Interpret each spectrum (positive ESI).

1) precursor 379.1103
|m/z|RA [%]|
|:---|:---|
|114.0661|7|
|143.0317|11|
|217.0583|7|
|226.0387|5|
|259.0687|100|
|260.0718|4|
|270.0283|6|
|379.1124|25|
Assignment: Likely formula C15H20N2O8 ([M+Na]+, ion C15H20N2NaO8+). Confidence 0.96. RT = 40 s

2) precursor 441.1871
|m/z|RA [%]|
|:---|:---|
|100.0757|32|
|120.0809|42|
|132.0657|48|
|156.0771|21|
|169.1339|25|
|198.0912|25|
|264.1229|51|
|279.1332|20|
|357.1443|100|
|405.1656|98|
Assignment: Fragment formulas: 405.1656 C20H25N2O7+, 357.1443 C19H21N2O5+. Likely formula C20H28N2O9 ([M+H]+, ion C20H29N2O9+). Class: Carboxylic acids and derivatives. Confidence 0.96. RT = 34 s.
Structure candidates for C20H28N2O9 [M+H]+, most likely first: O=C(CNC(Cc1ccccc1)C(=O)N1CC(O)CC1C(=O)O)C(O)C(O)C(O)CO (in silico): 19% | something else: 81%

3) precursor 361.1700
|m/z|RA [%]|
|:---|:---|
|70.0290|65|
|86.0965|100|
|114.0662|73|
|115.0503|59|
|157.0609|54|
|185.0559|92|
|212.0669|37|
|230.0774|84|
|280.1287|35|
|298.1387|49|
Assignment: Main product ions: 230.0774 C8H12N3O5+, 185.0559 C7H9N2O4+, 86.0965 C5H12N+. Likely formula C14H24N4O7 ([M+H]+, ion C14H25N4O7+). Confidence 0.99. RT = 36 s

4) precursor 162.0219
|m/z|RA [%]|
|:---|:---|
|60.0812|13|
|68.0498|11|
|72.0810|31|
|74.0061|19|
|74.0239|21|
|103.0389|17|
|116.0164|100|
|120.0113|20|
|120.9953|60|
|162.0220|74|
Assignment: Fragments: 120.9953 C3H5O3S+, 120.0113 C3H6NO2S+, 116.0164 C4H6NOS+, 74.0239 C2H4NO2+. The ion is C5H8NO3S+. Confidence 0.98. RT = 38 s.
Structure candidates for C5H9NO4S [M+H-H2O]+, most likely first: N-acetyl-S-hydroxy-cysteine, CC(=O)NC(CSO)C(=O)O: 6% | S-carboxymethyl-l-cysteine, NC(CSCC(=O)O)C(=O)O: 6% | something else: 88%

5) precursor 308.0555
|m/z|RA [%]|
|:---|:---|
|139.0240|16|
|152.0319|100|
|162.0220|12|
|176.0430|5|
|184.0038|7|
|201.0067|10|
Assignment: Fragments: 184.0038 C5H7NNaO3S+, 162.0220 C5H8NO3S+, 152.0319 C5H7NNaO3+. Likely formula C12H15NO5S ([M+Na]+, ion C12H15NNaO5S+). Confidence 0.96. RT = 34 s.
Structure candidates for C12H15NO5S [M+Na]+, most likely first: CC(=O)NC(C[S+]([O-])Cc1ccccc1O)C(=O)O (in silico): 7% | CC(=O)NC(CS(=O)Cc1cccc(O)c1)C(=O)O: 7% | something else: 86%

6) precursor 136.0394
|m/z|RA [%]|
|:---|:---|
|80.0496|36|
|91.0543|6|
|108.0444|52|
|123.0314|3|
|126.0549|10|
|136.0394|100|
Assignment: Fragments: 108.0444 C6H6NO+, 80.0496 C5H6N+. The ion is C7H6NO2+. Class: Benzene and substituted derivatives. Confidence 1.00. RT = 40 s

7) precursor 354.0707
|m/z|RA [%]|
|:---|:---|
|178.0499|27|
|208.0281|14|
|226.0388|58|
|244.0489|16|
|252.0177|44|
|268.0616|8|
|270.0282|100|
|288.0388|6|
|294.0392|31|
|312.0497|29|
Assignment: No confident match or formula. RT = 41 s

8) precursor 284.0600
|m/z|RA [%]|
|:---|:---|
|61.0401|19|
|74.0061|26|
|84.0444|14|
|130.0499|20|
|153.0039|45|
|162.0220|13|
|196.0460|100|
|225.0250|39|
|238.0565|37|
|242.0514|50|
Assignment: Main product ions: 242.0514 C7H16NO4S2+, 225.0250 C7H13O4S2+, 196.0460 C6H14NO2S2+, 153.0039 C4H9O2S2+. Likely formula C9H17NO5S2 ([M+H]+, ion C9H18NO5S2+). Confidence 0.99. RT = 40 s.
Structure candidates for C9H17NO5S2 [M+H]+, most likely first: CC(=O)NC(CSCCCS(C)(=O)=O)C(=O)O (in silico): 13% | 2-acetamido-3-(2-ethylsulfonylethylsulfanyl)propanoic acid, CCS(=O)(=O)CCSCC(NC(C)=O)C(=O)O: 6% | something else: 81%

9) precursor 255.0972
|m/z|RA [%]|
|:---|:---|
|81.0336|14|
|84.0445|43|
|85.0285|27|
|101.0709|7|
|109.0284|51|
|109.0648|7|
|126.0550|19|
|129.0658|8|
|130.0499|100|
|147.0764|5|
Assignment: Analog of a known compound (CC=CC=CC(=O)NC(CCC(N)=O)C(=O)O); mass difference +13.9793, +O -H2. Formula C11H14N2O5, [M+H]+. Suggests CH2 oxidized to a carbonyl. The link is tentative. RT = 33 s

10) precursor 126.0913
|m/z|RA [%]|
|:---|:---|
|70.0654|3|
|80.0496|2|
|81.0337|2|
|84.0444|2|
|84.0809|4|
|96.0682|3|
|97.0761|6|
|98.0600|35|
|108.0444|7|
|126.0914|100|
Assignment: Fragments: 98.0600 C5H8NO+, 84.0809 C5H10N+, 70.0654 C4H8N+. The ion is C7H12NO+. Possibly formed in the source. Confidence 0.99. RT = 37 s

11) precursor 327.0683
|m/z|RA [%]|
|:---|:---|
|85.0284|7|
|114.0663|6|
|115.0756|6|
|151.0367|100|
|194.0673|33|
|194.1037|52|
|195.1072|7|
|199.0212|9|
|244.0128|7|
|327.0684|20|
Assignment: Likely formula C12H16O9 ([M+Na]+, ion C12H16NaO9+). Confidence 0.96. RT = 34 s.
Structure candidates for C12H16O9 [M+Na]+, most likely first: CC1=C(OC2OC(C(=O)O)C(O)C(O)C2O)C(=O)C(C)O1 (in silico): 11% | something else: 89%

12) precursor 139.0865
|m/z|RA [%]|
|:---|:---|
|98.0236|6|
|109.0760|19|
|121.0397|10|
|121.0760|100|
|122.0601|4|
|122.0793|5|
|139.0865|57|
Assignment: Peaks explained: 122.0601 C7H8NO+, 121.0760 C7H9N2+, 109.0760 C6H9N2+. Likely formula C7H10N2O ([M+H]+, ion C7H11N2O+). Confidence 0.80. RT = 37 s

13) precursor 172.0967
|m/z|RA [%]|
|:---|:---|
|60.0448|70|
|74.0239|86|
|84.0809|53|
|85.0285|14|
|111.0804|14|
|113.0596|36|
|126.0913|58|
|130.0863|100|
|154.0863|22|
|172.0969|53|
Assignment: Likely formula C8H13NO3 ([M+H]+, ion C8H14NO3+). Confidence 0.89. RT = 43 s

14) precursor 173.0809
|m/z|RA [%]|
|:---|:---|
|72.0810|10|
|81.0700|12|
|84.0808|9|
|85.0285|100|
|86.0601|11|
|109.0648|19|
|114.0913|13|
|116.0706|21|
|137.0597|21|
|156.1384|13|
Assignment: Fragments: 137.0597 C8H9O2+, 109.0648 C7H9O+, 85.0285 C4H5O2+, 81.0700 C6H9+. The ion is C8H13O4+. Possibly formed in the source. Confidence 0.93. RT = 35 s

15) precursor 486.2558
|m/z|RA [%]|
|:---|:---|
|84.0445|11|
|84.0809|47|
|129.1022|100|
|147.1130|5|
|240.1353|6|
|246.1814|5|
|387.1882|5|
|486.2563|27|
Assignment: Fragments: 147.1130 C6H15N2O2+, 129.1022 C6H13N2O+, 84.0809 C5H10N+, 84.0445 C4H6NO+. The ion is C21H36N5O8+. Confidence 0.91. RT = 43 s

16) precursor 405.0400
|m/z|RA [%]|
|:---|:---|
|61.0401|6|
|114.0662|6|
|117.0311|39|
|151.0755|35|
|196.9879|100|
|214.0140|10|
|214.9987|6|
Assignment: No annotation. RT = 44 s

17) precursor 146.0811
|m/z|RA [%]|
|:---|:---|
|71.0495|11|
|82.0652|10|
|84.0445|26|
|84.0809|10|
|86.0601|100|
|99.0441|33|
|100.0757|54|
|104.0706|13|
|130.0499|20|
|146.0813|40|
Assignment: Peaks explained: 100.0757 C5H10NO+, 99.0441 C5H7O2+, 86.0601 C4H8NO+, 84.0445 C4H6NO+. Likely formula C6H11NO3 ([M+H]+, ion C6H12NO3+). Confidence 0.91. RT = 47 s

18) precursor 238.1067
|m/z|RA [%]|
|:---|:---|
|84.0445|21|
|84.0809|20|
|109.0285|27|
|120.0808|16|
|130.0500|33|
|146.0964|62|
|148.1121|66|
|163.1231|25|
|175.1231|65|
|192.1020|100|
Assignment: Fragment formulas: 192.1020 C11H14NO2+, 148.1121 C10H14N+, 146.0964 C10H12N+, 130.0500 C5H8NO3+. Likely formula C12H15NO4 ([M+H]+, ion C12H16NO4+). Confidence 0.95. RT = 36 s

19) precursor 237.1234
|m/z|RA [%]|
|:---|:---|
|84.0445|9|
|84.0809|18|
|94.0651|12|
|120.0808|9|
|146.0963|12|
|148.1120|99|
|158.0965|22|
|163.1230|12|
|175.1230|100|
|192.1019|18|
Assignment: The ion is C12H17N2O3+. Confidence 1.00. RT = 37 s.
Structure candidates for C12H18N2O4 [M+H-H2O]+, most likely first: pyrraline, NC(CCCCn1c(C=O)ccc1CO)C(=O)O: 25% | something else: 75%

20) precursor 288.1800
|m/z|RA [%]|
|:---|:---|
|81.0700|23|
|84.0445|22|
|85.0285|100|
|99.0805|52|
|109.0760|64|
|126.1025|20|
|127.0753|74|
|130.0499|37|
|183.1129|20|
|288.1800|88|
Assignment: Main product ions: 130.0499 C5H8NO3+, 127.0753 C7H11O2+, 99.0805 C6H11O+, 85.0285 C4H5O2+, 84.0445 C4H6NO+, 81.0700 C6H9+. Level 3: CAR 7:1;O | C14H25NO5 | [M+H]+. The places of the oxygens and of any double bond are not determined. RT = 49 s

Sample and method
Organism or sample type: Homo sapiens
Mass spectrometer: Q Exactive
Preparation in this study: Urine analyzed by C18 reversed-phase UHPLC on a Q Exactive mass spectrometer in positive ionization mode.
This injection: material: urine; method: C18 RP-UHPLC positive mode, Q Exactive; clinical group: type 1 diabetes
Data set: SEED Grants - - Urine
Accession: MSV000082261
